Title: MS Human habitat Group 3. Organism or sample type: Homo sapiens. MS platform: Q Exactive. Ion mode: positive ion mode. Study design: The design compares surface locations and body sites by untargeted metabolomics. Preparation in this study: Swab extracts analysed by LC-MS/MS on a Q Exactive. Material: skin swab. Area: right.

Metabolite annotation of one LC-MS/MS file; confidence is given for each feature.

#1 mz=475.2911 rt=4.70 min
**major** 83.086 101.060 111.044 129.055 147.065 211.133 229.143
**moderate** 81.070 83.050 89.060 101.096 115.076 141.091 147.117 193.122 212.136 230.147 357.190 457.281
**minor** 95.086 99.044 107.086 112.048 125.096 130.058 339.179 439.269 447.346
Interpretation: C24H43O9+; most likely C24H42O9 as [M+H]+. No structure assigned. Estimated probability 0.94.
Peak formulas, by exact mass: 81.070 = C6H9+; 83.050 = C5H7O+; 83.086 = C6H11+; 89.060 = C4H9O2+; 95.086 = C7H11+; 99.044 = C5H7O2+; 101.060 = C5H9O2+; 101.096 = C6H13O+; 107.086 = C8H11+; 111.044 = C6H7O2+; 115.076 = C6H11O2+; 129.055 = C6H9O3+; 141.091 = C8H13O2+; 147.065 = C6H11O4+; 147.117 = C11H15+; 193.122 = C12H17O2+; 211.133 = C12H19O3+; 229.143 = C12H21O4+; 357.190 = C18H29O7+; 439.269 = C24H39O7+ (2 H2O lost); 457.281 = C24H41O8+ (H2O lost)
Ranked candidates for C24H42O9 [M+H]+: O=C(O)CCCCC(=O)OCCCCCCOC(=O)CCCCC(=O)OCCCCCCO (in silico): 0.12; something else: 0.88

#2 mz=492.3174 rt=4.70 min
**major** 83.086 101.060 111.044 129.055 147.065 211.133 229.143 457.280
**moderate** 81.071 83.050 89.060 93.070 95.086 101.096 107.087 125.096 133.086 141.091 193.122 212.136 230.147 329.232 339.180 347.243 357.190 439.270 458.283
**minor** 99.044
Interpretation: C24H46NO9+; most likely C24H42O9 as [M+NH4]+. No structure assigned. Estimated probability 0.97.
Peak formulas, by exact mass: 81.071 = C6H9+; 83.050 = C5H7O+; 83.086 = C6H11+; 89.060 = C4H9O2+; 93.070 = C7H9+; 95.086 = C7H11+; 99.044 = C5H7O2+; 101.060 = C5H9O2+; 101.096 = C6H13O+; 111.044 = C6H7O2+; 129.055 = C6H9O3+; 141.091 = C8H13O2+; 147.065 = C6H11O4+; 193.122 = C12H17O2+; 211.133 = C12H19O3+; 229.143 = C12H21O4+; 329.232 = C18H33O5+; 347.243 = C18H35O6+; 439.270 = C24H39O7+ (2 H2O + NH3 lost); 457.280 = C24H41O8+ (H2O + NH3 lost)
Ranked candidates for C24H42O9 [M+NH4]+: O=C(O)CCCCC(=O)OCCCCCCOC(=O)CCCCC(=O)OCCCCCCO (in silico): 0.15; something else: 0.85

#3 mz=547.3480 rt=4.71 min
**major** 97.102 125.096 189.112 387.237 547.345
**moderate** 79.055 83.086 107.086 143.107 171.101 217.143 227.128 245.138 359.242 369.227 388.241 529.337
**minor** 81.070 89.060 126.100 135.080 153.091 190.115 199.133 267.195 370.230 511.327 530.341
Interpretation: No annotation.

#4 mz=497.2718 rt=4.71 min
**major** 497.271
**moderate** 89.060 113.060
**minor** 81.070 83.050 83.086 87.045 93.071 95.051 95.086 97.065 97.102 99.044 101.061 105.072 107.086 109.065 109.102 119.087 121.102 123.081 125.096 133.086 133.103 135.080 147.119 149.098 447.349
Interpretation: C24H42NaO9+; most likely C24H42O9 as [M+Na]+. No structure assigned. Another ion of the same compound would help confirm this. Estimated probability 0.91.
Peak formulas, by exact mass: 81.070 = C6H9+; 83.050 = C5H7O+; 83.086 = C6H11+; 87.045 = C4H7O2+; 89.060 = C4H9O2+; 93.071 = C7H9+; 95.086 = C7H11+; 97.065 = C6H9O+; 97.102 = C7H13+; 99.044 = C5H7O2+; 107.086 = C8H11+; 109.065 = C7H9O+; 109.102 = C8H13+; 113.060 = C6H9O2+; 121.102 = C9H13+; 135.080 = C9H11O+; 497.271 = C24H42NaO9+ precursor

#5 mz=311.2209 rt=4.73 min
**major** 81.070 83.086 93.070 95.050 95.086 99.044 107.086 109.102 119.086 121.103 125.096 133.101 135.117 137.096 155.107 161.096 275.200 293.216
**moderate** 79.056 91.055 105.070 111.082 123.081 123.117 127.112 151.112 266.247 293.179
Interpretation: Ion formula C18H31O4+; adduct and structure open. Likely class: Fatty Acyls. Estimated probability 1.00.
Peak formulas, by exact mass: 81.070 = C6H9+; 83.086 = C6H11+; 91.055 = C7H7+; 93.070 = C7H9+; 95.050 = C6H7O+; 95.086 = C7H11+; 99.044 = C5H7O2+; 105.070 = C8H9+; 107.086 = C8H11+; 109.102 = C8H13+; 119.086 = C9H11+; 123.117 = C9H15+; 127.112 = C8H15O+; 135.117 = C10H15+; 137.096 = C9H13O+; 151.112 = C10H15O+; 155.107 = C9H15O2+; 161.096 = C11H13O+; 275.200 = C18H27O2+ (2 H2O lost)

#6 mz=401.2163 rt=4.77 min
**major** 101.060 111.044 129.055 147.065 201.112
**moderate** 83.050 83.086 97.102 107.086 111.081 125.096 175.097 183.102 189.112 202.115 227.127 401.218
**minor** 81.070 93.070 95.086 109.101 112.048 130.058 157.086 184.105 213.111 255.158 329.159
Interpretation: Ion formula C20H33O8+; adduct and structure open. Estimated probability 0.91.
Peak formulas, by exact mass: 81.070 = C6H9+; 83.050 = C5H7O+; 83.086 = C6H11+; 93.070 = C7H9+; 95.086 = C7H11+; 97.102 = C7H13+; 101.060 = C5H9O2+; 107.086 = C8H11+; 109.101 = C8H13+; 111.044 = C6H7O2+; 111.081 = C7H11O+; 129.055 = C6H9O3+; 147.065 = C6H11O4+; 157.086 = C8H13O3+; 175.097 = C8H15O4+; 183.102 = C10H15O3+; 189.112 = C9H17O4+; 201.112 = C10H17O4+; 401.218 = C20H33O8+ precursor

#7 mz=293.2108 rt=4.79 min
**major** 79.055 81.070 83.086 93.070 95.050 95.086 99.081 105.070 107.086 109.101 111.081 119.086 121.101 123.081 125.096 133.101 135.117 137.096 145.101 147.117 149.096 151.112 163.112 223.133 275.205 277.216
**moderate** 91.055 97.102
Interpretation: Not annotated.

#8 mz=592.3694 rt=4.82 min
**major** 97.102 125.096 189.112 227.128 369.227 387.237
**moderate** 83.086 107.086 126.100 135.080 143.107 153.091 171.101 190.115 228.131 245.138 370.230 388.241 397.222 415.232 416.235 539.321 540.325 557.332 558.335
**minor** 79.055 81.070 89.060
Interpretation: C29H54NO11+; most likely C29H50O11 as [M+NH4]+. No structure assigned. Estimated probability 1.00.
Peak formulas, by exact mass: 79.055 = C6H7+; 81.070 = C6H9+; 83.086 = C6H11+; 89.060 = C4H9O2+; 97.102 = C7H13+; 107.086 = C8H11+; 135.080 = C9H11O+; 143.107 = C8H15O2+; 153.091 = C9H13O2+; 171.101 = C9H15O3+; 189.112 = C9H17O4+; 227.128 = C12H19O4+; 245.138 = C12H21O5+; 369.227 = C20H33O6+; 387.237 = C20H35O7+; 415.232 = C21H35O8+; 539.321 = C29H47O9+ (2 H2O + NH3 lost); 557.332 = C29H49O10+ (H2O + NH3 lost)
